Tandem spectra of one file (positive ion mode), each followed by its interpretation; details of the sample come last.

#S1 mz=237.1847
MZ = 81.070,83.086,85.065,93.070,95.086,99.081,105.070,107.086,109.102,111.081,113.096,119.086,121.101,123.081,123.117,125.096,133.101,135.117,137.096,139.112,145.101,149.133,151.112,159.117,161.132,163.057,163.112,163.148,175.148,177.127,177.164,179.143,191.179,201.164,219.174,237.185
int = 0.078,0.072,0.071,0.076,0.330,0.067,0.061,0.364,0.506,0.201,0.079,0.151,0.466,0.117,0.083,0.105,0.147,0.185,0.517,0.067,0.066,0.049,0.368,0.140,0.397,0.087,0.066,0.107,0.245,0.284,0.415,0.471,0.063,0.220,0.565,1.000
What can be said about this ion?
Ion formula C15H25O2+; adduct and structure open. Likely class: Prenol lipids. It comes off at 9.3 min.
Peaks:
  81.070: C6H9+ loss of C9H16O2
  83.086: C6H11+ loss of C9H14O2
  85.065: C5H9O+ loss of C10H16O
  93.070: C7H9+ loss of C8H16O2
  95.086: C7H11+ loss of C8H14O2
  99.081: C6H11O+ loss of C9H14O
  105.070: C8H9+ loss of C7H16O2
  107.086: C8H11+ loss of C7H14O2
  109.102: C8H13+ loss of C7H12O2
  111.081: C7H11O+ loss of C8H14O
  113.096: C7H13O+ loss of C8H12O
  119.086: C9H11+ loss of C6H14O2
  121.101: C9H13+ loss of C6H12O2
  123.081: C8H11O+ loss of C7H14O
  123.117: C9H15+ loss of C6H10O2
  125.096: C8H13O+ loss of C7H12O
  133.101: C10H13+ loss of C5H12O2
  135.117: C10H15+ loss of C5H10O2
  137.096: C9H13O+ loss of C6H12O
  139.112: C9H15O+ loss of C6H10O
  149.133: C11H17+ loss of C4H8O2
  151.112: C10H15O+ loss of C5H10O
  159.117: C12H15+ loss of C3H10O2
  161.132: C12H17+ loss of C3H8O2
  163.112: C11H15O+ loss of C4H10O
  163.148: C12H19+ loss of C3H6O2
  175.148: C13H19+ loss of C2H6O2
  177.127: C12H17O+ loss of C3H8O
  177.164: C13H21+ loss of C2H4O2
  179.143: C12H19O+ loss of C3H6O
  191.179: C14H23+ loss of CH2O2
  201.164: C15H21+ loss of 2 H2O
  219.174: C15H23O+ loss of H2O
  237.185: C15H25O2+ (precursor)

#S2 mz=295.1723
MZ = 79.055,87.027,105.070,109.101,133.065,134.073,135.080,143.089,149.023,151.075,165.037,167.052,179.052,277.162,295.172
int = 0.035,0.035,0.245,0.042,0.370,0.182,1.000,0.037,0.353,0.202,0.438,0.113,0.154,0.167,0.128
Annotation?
Ion formula probably C17H27O2S+. It comes off at 9.3 min.
Peaks:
  105.070: C8H9+ loss of C9H18O2S
  109.101: C8H13+ loss of C9H14O2S
  133.065: C9H9O+ loss of C8H18OS
  134.073: C9H10O+•
  135.080: C9H11O+ loss of C8H16OS
  151.075: C9H11O2+ loss of C8H16S
  165.037: C9H9OS+ loss of C8H18O
  167.052: C9H11OS+ loss of C8H16O
  179.052: C10H11OS+ loss of C7H16O
  277.162: C17H25OS+ loss of H2O
  295.172: C17H27O2S+ (precursor)

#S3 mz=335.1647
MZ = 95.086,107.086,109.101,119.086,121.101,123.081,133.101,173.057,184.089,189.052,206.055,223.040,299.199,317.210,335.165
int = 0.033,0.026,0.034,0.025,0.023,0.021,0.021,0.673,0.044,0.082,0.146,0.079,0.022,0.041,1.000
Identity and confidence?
No annotation. It comes off at 9.3 min.

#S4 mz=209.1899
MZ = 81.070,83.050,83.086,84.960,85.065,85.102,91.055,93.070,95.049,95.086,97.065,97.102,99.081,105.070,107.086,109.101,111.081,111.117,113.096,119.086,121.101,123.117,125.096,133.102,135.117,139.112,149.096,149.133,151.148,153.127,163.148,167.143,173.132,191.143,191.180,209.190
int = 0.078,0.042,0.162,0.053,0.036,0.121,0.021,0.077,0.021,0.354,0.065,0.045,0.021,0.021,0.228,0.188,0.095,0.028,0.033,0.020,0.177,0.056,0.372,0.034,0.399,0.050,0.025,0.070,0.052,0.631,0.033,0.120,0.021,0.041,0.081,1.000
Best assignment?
Ion formula C14H25O+; adduct and structure open. It comes off at 9.4 min.
Peaks:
  81.070: C6H9+ loss of C8H16O
  83.050: C5H7O+ loss of C9H18
  83.086: C6H11+ loss of C8H14O
  85.065: C5H9O+ loss of C9H16
  85.102: C6H13+ loss of C8H12O
  93.070: C7H9+ loss of C7H16O
  95.086: C7H11+ loss of C7H14O
  97.065: C6H9O+ loss of C8H16
  97.102: C7H13+ loss of C7H12O
  107.086: C8H11+ loss of C6H14O
  109.101: C8H13+ loss of C6H12O
  111.081: C7H11O+ loss of C7H14
  111.117: C8H15+ loss of C6H10O
  113.096: C7H13O+ loss of C7H12
  121.101: C9H13+ loss of C5H12O
  123.117: C9H15+ loss of C5H10O
  125.096: C8H13O+ loss of C6H12
  135.117: C10H15+ loss of C4H10O
  139.112: C9H15O+ loss of C5H10
  149.133: C11H17+ loss of C3H8O
  151.148: C11H19+ loss of C3H6O
  153.127: C10H17O+ loss of C4H8
  163.148: C12H19+ loss of C2H6O
  167.143: C11H19O+ loss of C3H6
  191.180: C14H23+ loss of H2O
  209.190: C14H25O+ (precursor)
Structure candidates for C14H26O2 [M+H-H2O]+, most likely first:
  2,4,7,9-Tetramethyl-5-decyne-4,7-diol, CC(C)CC(C)(O)C#CC(C)(O)CC(C)C (0.30)
  not listed (0.70)

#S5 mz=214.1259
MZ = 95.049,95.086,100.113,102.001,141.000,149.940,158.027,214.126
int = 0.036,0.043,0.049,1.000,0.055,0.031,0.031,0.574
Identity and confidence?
Octhilinone, CCCCCCCCn1sccc1=O; C11H19NOS, [M+H]+. No standard was run. It comes off at 9.5 min.
Peaks:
  95.086: C7H11+ loss of C4H9NOS
  100.113: C6H14N+ loss of C5H6OS
  102.001: C3H4NOS+ loss of C8H16
  214.126: C11H20NOS+ (precursor)
Structure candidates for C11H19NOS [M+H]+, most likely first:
  Octhilinone, CCCCCCCCn1sccc1=O (0.92)
  not listed (0.08)

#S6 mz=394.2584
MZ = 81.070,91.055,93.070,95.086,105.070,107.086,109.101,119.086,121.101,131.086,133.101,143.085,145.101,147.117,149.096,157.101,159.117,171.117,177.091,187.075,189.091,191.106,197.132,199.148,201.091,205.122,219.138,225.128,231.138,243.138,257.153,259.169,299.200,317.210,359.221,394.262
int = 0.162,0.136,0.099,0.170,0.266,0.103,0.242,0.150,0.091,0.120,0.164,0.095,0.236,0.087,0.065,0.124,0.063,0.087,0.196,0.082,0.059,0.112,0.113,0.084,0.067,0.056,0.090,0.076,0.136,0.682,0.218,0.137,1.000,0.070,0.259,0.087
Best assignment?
Likely formula C22H32O5 ([M+NH4]+, ion C22H36NO5+). It comes off at 9.5 min.
Peaks:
  81.070: C6H9+
  91.055: C7H7+
  93.070: C7H9+
  95.086: C7H11+
  105.070: C8H9+
  107.086: C8H11+
  109.101: C8H13+
  119.086: C9H11+
  121.101: C9H13+
  131.086: C10H11+
  133.101: C10H13+
  143.085: C11H11+
  145.101: C11H13+
  147.117: C11H15+
  149.096: C10H13O+
  157.101: C12H13+
  159.117: C12H15+
  171.117: C13H15+
  177.091: C11H13O2+
  187.075: C12H11O2+
  189.091: C12H13O2+
  191.106: C12H15O2+
  197.132: C15H17+ loss of C7H19NO5
  199.148: C15H19+ loss of C7H17NO5
  201.091: C13H13O2+ loss of C9H23NO3
  205.122: C13H17O2+ loss of C9H19NO3
  219.138: C14H19O2+ loss of C8H17NO3
  231.138: C15H19O2+ loss of C7H17NO3
  259.169: C17H23O2+ loss of C5H13NO3
  299.200: C20H27O2+ loss of C2H9NO3
  359.221: C22H31O4+ loss of H2O + NH3
  394.262: C22H36NO5+ (precursor)

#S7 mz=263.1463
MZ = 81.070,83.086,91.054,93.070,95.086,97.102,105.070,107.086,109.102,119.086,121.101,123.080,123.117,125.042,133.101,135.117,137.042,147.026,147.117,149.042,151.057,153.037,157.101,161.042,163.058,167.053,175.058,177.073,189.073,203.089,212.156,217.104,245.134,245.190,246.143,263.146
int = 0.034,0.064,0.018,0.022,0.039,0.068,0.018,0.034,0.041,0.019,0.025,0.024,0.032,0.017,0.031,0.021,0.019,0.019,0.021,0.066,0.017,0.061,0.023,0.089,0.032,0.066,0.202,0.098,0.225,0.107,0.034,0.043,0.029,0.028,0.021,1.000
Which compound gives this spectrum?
Likely formula C16H22OS ([M+H]+, ion C16H23OS+). It comes off at 9.6 min.
Peaks:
  81.070: C6H9+ loss of C10H14OS
  83.086: C6H11+ loss of C10H12OS
  91.054: C7H7+ loss of C9H16OS
  93.070: C7H9+ loss of C9H14OS
  95.086: C7H11+ loss of C9H12OS
  97.102: C7H13+ loss of C9H10OS
  105.070: C8H9+ loss of C8H14OS
  107.086: C8H11+ loss of C8H12OS
  109.102: C8H13+ loss of C8H10OS
  119.086: C9H11+ loss of C7H12OS
  121.101: C9H13+ loss of C7H10OS
  123.080: C8H11O+ loss of C8H12S
  123.117: C9H15+ loss of C7H8OS
  125.042: C7H9S+ loss of C9H14O
  133.101: C10H13+ loss of C6H10OS
  135.117: C10H15+ loss of C6H8OS
  137.042: C8H9S+ loss of C8H14O
  147.026: C9H7S+ loss of C7H16O
  147.117: C11H15+ loss of C5H8OS
  149.042: C9H9S+ loss of C7H14O
  151.057: C9H11S+ loss of C7H12O
  153.037: C8H9OS+ loss of C8H14
  157.101: C12H13+ loss of C4H10OS
  161.042: C10H9S+ loss of C6H14O
  163.058: C10H11S+ loss of C6H12O
  167.053: C9H11OS+ loss of C7H12
  175.058: C11H11S+ loss of C5H12O
  177.073: C11H13S+ loss of C5H10O
  189.073: C12H13S+ loss of C4H10O
  203.089: C13H15S+ loss of C3H8O
  212.156: C16H20+•
  217.104: C14H17S+ loss of C2H6O
  263.146: C16H23OS+ (precursor)
Structure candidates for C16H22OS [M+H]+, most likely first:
  CC1(C)CCCC2(C)c3ccccc3S(=O)CC12 (in silico) (0.11)
  not listed (0.89)

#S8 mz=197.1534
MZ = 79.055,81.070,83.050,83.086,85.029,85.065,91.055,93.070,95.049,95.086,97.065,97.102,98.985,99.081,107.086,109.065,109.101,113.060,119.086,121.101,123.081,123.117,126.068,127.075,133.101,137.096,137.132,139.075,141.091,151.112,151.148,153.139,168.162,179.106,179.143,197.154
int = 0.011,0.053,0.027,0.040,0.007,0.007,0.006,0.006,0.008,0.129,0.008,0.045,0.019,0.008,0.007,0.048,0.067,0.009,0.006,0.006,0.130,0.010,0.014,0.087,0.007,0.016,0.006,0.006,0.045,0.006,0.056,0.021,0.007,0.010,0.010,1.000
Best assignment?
Ion formula C12H21O2+; adduct and structure open. It comes off at 9.6 min.
Peaks:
  79.055: C6H7+ loss of C6H14O2
  81.070: C6H9+ loss of C6H12O2
  83.050: C5H7O+ loss of C7H14O
  83.086: C6H11+ loss of C6H10O2
  85.029: C4H5O2+ loss of C8H16
  85.065: C5H9O+ loss of C7H12O
  91.055: C7H7+ loss of C5H14O2
  93.070: C7H9+ loss of C5H12O2
  95.049: C6H7O+ loss of C6H14O
  95.086: C7H11+ loss of C5H10O2
  97.065: C6H9O+ loss of C6H12O
  97.102: C7H13+ loss of C5H8O2
  99.081: C6H11O+ loss of C6H10O
  107.086: C8H11+ loss of C4H10O2
  109.065: C7H9O+ loss of C5H12O
  109.101: C8H13+ loss of C4H8O2
  113.060: C6H9O2+ loss of C6H12
  119.086: C9H11+ loss of C3H10O2
  121.101: C9H13+ loss of C3H8O2
  123.081: C8H11O+ loss of C4H10O
  123.117: C9H15+ loss of C3H6O2
  127.075: C7H11O2+ loss of C5H10
  133.101: C10H13+ loss of C2H8O2
  137.096: C9H13O+ loss of C3H8O
  137.132: C10H17+ loss of C2H4O2
  139.075: C8H11O2+ loss of C4H10
  141.091: C8H13O2+ loss of C4H8
  151.112: C10H15O+ loss of C2H6O
  151.148: C11H19+ loss of CH2O2
  179.143: C12H19O+ loss of H2O
  197.154: C12H21O2+ (precursor)

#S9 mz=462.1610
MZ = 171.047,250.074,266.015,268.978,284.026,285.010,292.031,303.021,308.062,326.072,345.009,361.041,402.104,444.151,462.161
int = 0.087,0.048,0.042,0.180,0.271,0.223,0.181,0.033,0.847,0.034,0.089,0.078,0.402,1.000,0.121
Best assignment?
The ion is best explained as C19H28NO12+. It comes off at 9.6 min.
Peaks:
  266.015: C7H8NO10+ loss of C12H20O2
  268.978: C6H5O12+ loss of C13H23N
  284.026: C7H10NO11+ loss of C12H18O
  285.010: C7H9O12+ loss of C12H19N
  292.031: C9H10NO10+ loss of C10H18O2
  308.062: C10H14NO10+ loss of C9H14O2
  361.041: C13H13O12+ loss of C6H15N
  402.104: C16H20NO11+ loss of C3H8O
  444.151: C19H26NO11+ loss of H2O
  462.161: C19H28NO12+ (precursor)

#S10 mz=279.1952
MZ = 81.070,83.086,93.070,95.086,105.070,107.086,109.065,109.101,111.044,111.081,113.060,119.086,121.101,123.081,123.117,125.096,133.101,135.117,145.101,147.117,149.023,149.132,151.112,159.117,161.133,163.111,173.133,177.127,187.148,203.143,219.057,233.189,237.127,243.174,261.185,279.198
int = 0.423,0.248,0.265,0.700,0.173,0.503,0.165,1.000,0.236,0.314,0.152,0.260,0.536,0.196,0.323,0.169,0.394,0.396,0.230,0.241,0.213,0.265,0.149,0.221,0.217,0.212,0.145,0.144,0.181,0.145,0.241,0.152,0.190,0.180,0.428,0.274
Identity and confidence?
Ion formula C17H27O3+; adduct and structure open. It comes off at 9.6 min.
Peaks:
  81.070: C6H9+ loss of C11H18O3
  83.086: C6H11+ loss of C11H16O3
  93.070: C7H9+ loss of C10H18O3
  95.086: C7H11+ loss of C10H16O3
  105.070: C8H9+ loss of C9H18O3
  107.086: C8H11+ loss of C9H16O3
  109.065: C7H9O+ loss of C10H18O2
  109.101: C8H13+ loss of C9H14O3
  111.044: C6H7O2+ loss of C11H20O
  111.081: C7H11O+ loss of C10H16O2
  113.060: C6H9O2+ loss of C11H18O
  119.086: C9H11+ loss of C8H16O3
  121.101: C9H13+ loss of C8H14O3
  123.081: C8H11O+ loss of C9H16O2
  123.117: C9H15+ loss of C8H12O3
  125.096: C8H13O+ loss of C9H14O2
  133.101: C10H13+ loss of C7H14O3
  135.117: C10H15+ loss of C7H12O3
  145.101: C11H13+ loss of C6H14O3
  147.117: C11H15+ loss of C6H12O3
  149.132: C11H17+ loss of C6H10O3
  151.112: C10H15O+ loss of C7H12O2
  159.117: C12H15+ loss of C5H12O3
  161.133: C12H17+ loss of C5H10O3
  163.111: C11H15O+ loss of C6H12O2
  173.133: C13H17+ loss of C4H10O3
  177.127: C12H17O+ loss of C5H10O2
  187.148: C14H19+ loss of C3H8O3
  203.143: C14H19O+ loss of C3H8O2
  243.174: C17H23O+ loss of 2 H2O
  261.185: C17H25O2+ loss of H2O
  279.198: C17H27O3+ (precursor)

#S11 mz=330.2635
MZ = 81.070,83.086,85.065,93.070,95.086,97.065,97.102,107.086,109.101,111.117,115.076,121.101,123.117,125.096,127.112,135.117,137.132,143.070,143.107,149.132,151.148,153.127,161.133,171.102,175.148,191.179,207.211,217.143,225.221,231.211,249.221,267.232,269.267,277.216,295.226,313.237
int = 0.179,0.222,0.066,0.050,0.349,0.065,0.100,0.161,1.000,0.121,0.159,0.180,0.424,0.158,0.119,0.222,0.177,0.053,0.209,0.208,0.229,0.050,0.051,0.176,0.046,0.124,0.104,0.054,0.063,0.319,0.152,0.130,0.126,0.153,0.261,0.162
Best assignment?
Likely formula C18H32O4 ([M+NH4]+, ion C18H36NO4+). It comes off at 9.6 min.
Peaks:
  81.070: C6H9+
  83.086: C6H11+
  85.065: C5H9O+
  93.070: C7H9+
  95.086: C7H11+
  97.065: C6H9O+
  97.102: C7H13+
  107.086: C8H11+
  109.101: C8H13+
  111.117: C8H15+
  115.076: C6H11O2+
  121.101: C9H13+
  123.117: C9H15+
  125.096: C8H13O+
  127.112: C8H15O+
  135.117: C10H15+ loss of C8H21NO4
  137.132: C10H17+ loss of C8H19NO4
  143.070: C7H11O3+ loss of C11H25NO
  143.107: C8H15O2+ loss of C10H21NO2
  149.132: C11H17+ loss of C7H19NO4
  151.148: C11H19+ loss of C7H17NO4
  153.127: C10H17O+ loss of C8H19NO3
  161.133: C12H17+ loss of C6H19NO4
  171.102: C9H15O3+ loss of C9H21NO
  175.148: C13H19+ loss of C5H17NO4
  207.211: C15H27+ loss of C3H9NO4
  217.143: C11H21O4+ loss of C7H15N
  225.221: C15H29O+ loss of C3H7NO3
  231.211: C17H27+ loss of CH9NO4
  249.221: C17H29O+ loss of CH7NO3
  267.232: C17H31O2+ loss of CH5NO2
  277.216: C18H29O2+ loss of 2 H2O + NH3
  295.226: C18H31O3+ loss of H2O + NH3
  313.237: C18H33O4+ loss of NH3

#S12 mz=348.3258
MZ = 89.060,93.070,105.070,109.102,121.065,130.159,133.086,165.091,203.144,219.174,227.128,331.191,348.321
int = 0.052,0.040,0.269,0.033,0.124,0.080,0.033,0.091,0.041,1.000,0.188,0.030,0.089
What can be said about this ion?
Ion formula C23H42NO+; adduct and structure open. It comes off at 9.7 min.
Peaks:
  93.070: C7H9+
  105.070: C8H9+
  121.065: C8H9O+
  130.159: C8H20N+
  219.174: C15H23O+ loss of C8H19N

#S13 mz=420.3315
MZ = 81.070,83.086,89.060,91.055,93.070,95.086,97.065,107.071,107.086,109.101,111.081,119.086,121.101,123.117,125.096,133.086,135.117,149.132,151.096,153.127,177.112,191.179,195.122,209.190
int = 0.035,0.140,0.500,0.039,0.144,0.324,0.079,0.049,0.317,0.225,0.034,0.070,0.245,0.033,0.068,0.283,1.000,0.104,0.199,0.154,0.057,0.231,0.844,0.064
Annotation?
Likely formula C22H42O6 ([M+NH4]+, ion C22H46NO6+). It comes off at 9.7 min.
Peaks:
  83.086: C6H11+
  93.070: C7H9+
  95.086: C7H11+
  97.065: C6H9O+
  107.071: C4H11O3+
  107.086: C8H11+
  109.101: C8H13+
  119.086: C9H11+
  121.101: C9H13+
  125.096: C8H13O+
  135.117: C10H15+
  149.132: C11H17+
  151.096: C6H15O4+
  153.127: C10H17O+
  191.179: C14H23+
  195.122: C8H19O5+
  209.190: C14H25O+

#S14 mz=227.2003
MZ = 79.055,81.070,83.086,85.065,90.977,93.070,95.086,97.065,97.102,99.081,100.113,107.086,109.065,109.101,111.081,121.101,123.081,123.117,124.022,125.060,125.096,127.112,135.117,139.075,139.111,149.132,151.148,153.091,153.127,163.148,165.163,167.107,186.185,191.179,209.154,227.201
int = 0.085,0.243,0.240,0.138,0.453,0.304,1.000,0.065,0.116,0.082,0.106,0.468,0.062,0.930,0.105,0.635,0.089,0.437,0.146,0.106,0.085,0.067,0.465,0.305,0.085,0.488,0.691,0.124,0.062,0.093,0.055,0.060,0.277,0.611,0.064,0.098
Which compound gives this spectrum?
Likely formula C14H26O2 ([M+H]+, ion C14H27O2+). It comes off at 9.7 min.
Peaks:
  79.055: C6H7+ loss of C8H20O2
  81.070: C6H9+ loss of C8H18O2
  83.086: C6H11+ loss of C8H16O2
  85.065: C5H9O+ loss of C9H18O
  93.070: C7H9+ loss of C7H18O2
  95.086: C7H11+ loss of C7H16O2
  97.065: C6H9O+ loss of C8H18O
  97.102: C7H13+ loss of C7H14O2
  99.081: C6H11O+ loss of C8H16O
  107.086: C8H11+ loss of C6H16O2
  109.065: C7H9O+ loss of C7H18O
  109.101: C8H13+ loss of C6H14O2
  111.081: C7H11O+ loss of C7H16O
  121.101: C9H13+ loss of C5H14O2
  123.081: C8H11O+ loss of C6H16O
  123.117: C9H15+ loss of C5H12O2
  125.096: C8H13O+ loss of C6H14O
  127.112: C8H15O+ loss of C6H12O
  139.111: C9H15O+ loss of C5H12O
  149.132: C11H17+ loss of C3H10O2
  151.148: C11H19+ loss of C3H8O2
  153.127: C10H17O+ loss of C4H10O
  163.148: C12H19+ loss of C2H8O2
  165.163: C12H21+ loss of C2H6O2
  191.179: C14H23+ loss of 2 H2O
  227.201: C14H27O2+ (precursor)

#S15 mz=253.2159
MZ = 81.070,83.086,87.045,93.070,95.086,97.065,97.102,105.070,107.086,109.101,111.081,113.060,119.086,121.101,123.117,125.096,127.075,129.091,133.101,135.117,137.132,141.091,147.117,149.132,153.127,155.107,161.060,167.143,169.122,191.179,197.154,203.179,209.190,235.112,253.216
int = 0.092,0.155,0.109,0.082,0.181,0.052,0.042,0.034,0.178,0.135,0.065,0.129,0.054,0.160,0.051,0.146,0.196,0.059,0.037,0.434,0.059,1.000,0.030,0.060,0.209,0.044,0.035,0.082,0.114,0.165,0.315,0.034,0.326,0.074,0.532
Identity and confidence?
Ion formula C16H29O2+; adduct and structure open. It comes off at 9.7 min.
Peaks:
  81.070: C6H9+ loss of C10H20O2
  83.086: C6H11+ loss of C10H18O2
  87.045: C4H7O2+ loss of C12H22
  93.070: C7H9+ loss of C9H20O2
  95.086: C7H11+ loss of C9H18O2
  97.065: C6H9O+ loss of C10H20O
  97.102: C7H13+ loss of C9H16O2
  107.086: C8H11+ loss of C8H18O2
  109.101: C8H13+ loss of C8H16O2
  111.081: C7H11O+ loss of C9H18O
  113.060: C6H9O2+ loss of C10H20
  119.086: C9H11+ loss of C7H18O2
  121.101: C9H13+ loss of C7H16O2
  123.117: C9H15+ loss of C7H14O2
  125.096: C8H13O+ loss of C8H16O
  127.075: C7H11O2+ loss of C9H18
  129.091: C7H13O2+ loss of C9H16
  135.117: C10H15+ loss of C6H14O2
  137.132: C10H17+ loss of C6H12O2
  141.091: C8H13O2+ loss of C8H16
  149.132: C11H17+ loss of C5H12O2
  153.127: C10H17O+ loss of C6H12O
  155.107: C9H15O2+ loss of C7H14
  167.143: C11H19O+ loss of C5H10O
  169.122: C10H17O2+ loss of C6H12
  191.179: C14H23+ loss of C2H6O2
  197.154: C12H21O2+ loss of C4H8
  209.190: C14H25O+ loss of C2H4O
  253.216: C16H29O2+ (precursor)

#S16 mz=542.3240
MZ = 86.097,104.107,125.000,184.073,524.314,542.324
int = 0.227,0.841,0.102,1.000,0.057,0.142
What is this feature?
[M+H]+ of LPC 20:5, C28H48NO7P (rule-based lipid annotation). It comes off at 9.8 min.
Peaks:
  86.097: C5H12N+
  104.107: C5H14NO+
  125.000: C2H6O4P+
  184.073: C5H15NO4P+
  524.314: C28H47NO6P+ loss of H2O
  542.324: C28H49NO7P+ (precursor)

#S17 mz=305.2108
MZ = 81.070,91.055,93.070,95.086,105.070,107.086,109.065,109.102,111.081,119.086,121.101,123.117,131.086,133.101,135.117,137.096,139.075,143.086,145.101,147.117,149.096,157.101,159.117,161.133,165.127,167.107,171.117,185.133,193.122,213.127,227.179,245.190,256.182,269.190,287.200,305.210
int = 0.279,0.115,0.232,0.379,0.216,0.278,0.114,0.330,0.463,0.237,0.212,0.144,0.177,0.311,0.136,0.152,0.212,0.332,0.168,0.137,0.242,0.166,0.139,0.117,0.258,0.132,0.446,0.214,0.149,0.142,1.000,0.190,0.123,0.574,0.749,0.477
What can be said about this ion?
Ion formula C19H29O3+; adduct and structure open. It comes off at 9.8 min.
Peaks:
  81.070: C6H9+
  91.055: C7H7+
  93.070: C7H9+
  95.086: C7H11+
  105.070: C8H9+
  107.086: C8H11+ loss of C11H18O3
  109.065: C7H9O+ loss of C12H20O2
  109.102: C8H13+ loss of C11H16O3
  111.081: C7H11O+ loss of C12H18O2
  119.086: C9H11+ loss of C10H18O3
  121.101: C9H13+ loss of C10H16O3
  123.117: C9H15+ loss of C10H14O3
  131.086: C10H11+ loss of C9H18O3
  133.101: C10H13+ loss of C9H16O3
  135.117: C10H15+ loss of C9H14O3
  137.096: C9H13O+ loss of C10H16O2
  139.075: C8H11O2+ loss of C11H18O
  143.086: C11H11+ loss of C8H18O3
  145.101: C11H13+ loss of C8H16O3
  147.117: C11H15+ loss of C8H14O3
  149.096: C10H13O+ loss of C9H16O2
  157.101: C12H13+ loss of C7H16O3
  159.117: C12H15+ loss of C7H14O3
  161.133: C12H17+ loss of C7H12O3
  165.127: C11H17O+ loss of C8H12O2
  167.107: C10H15O2+ loss of C9H14O
  171.117: C13H15+ loss of C6H14O3
  185.133: C14H17+ loss of C5H12O3
  193.122: C12H17O2+ loss of C7H12O
  227.179: C17H23+ loss of C2H6O3
  245.190: C17H25O+ loss of C2H4O2
  256.182: C18H24O+•
  269.190: C19H25O+ loss of 2 H2O
  305.210: C19H29O3+ (precursor)
Structure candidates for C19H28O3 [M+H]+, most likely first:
  11-Ketoandrosterone, CC12CC(=O)C3C(CCC4CC(O)CCC43C)C1CCC2=O (0.15)
  CC1=CC(=O)CC2C1(C)CCC1CC(CC(=O)O)CCC12C (0.04)
  not listed (0.81)

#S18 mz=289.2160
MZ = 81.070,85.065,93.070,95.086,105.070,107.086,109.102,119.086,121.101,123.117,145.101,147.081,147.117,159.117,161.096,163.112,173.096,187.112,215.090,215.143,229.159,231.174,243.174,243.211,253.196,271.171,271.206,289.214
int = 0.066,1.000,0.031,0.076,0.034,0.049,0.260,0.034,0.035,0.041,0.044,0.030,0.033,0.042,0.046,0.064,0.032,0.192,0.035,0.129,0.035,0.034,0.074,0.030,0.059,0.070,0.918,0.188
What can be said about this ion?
Ion formula C19H29O2+; adduct and structure open. It comes off at 9.9 min.
Peaks:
  81.070: C6H9+
  85.065: C5H9O+
  95.086: C7H11+ loss of C12H18O2
  107.086: C8H11+ loss of C11H18O2
  109.102: C8H13+ loss of C11H16O2
  123.117: C9H15+ loss of C10H14O2
  145.101: C11H13+ loss of C8H16O2
  159.117: C12H15+ loss of C7H14O2
  161.096: C11H13O+ loss of C8H16O
  163.112: C11H15O+ loss of C8H14O
  187.112: C13H15O+ loss of C6H14O
  215.143: C15H19O+ loss of C4H10O
  243.174: C17H23O+ loss of C2H6O
  253.196: C19H25+ loss of 2 H2O
  271.206: C19H27O+ loss of H2O
  289.214: C19H29O2+ (precursor)

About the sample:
Source given for the study: environmental samples
Mass spectrometer: Q Exactive
Study design: Dissolved organic matter was collected from seawater at reef and nearshore sites around Aruba to profile its chemistry by untargeted mass spectrometry. Reef and nearshore site types are compared, with extraction and analysis blanks included.
Extract: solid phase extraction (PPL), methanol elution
Material: seawater dissolved organic matter
Depth (m): 10
Method: C18 reverse phase, Q Exactive
Setting: nearshore
Project: DOM samples from Aruba 2019
